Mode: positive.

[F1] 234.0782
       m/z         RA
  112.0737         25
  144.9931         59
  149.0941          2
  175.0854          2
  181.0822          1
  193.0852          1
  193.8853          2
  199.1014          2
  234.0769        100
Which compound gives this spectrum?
Likely formula C7H17NO4S ([M+Na]+, ion C7H17NNaO4S+). Likely class: Organic sulfonic acids and derivatives. Estimated probability 0.97. Eluted at 2.2 min.
Ranked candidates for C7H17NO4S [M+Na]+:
  C[N+](C)(CCO)CCCS(=O)(=O)[O-], p=0.32
  something else, p=0.68

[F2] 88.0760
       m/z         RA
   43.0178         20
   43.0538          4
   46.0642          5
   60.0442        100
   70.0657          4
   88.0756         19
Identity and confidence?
Ion formula C4H10NO+; adduct and structure open. Estimated probability 1.00. Eluted at 2.5 min.

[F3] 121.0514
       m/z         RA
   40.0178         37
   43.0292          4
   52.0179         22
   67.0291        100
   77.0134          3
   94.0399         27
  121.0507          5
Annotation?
Purine, C5H4N4, [M+H]+, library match (level 2). SMILES c1ncc2nc[nH]c2n1. (Organoheterocyclic compounds > Imidazopyrimidines). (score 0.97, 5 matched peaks). Eluted at 2.7 min.

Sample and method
Source: Mus musculus
Instrument: Agilent 6545 series quadrupole
Time: day 8
Mouse group: C
Material: feces
Strain: C57BL/6
Data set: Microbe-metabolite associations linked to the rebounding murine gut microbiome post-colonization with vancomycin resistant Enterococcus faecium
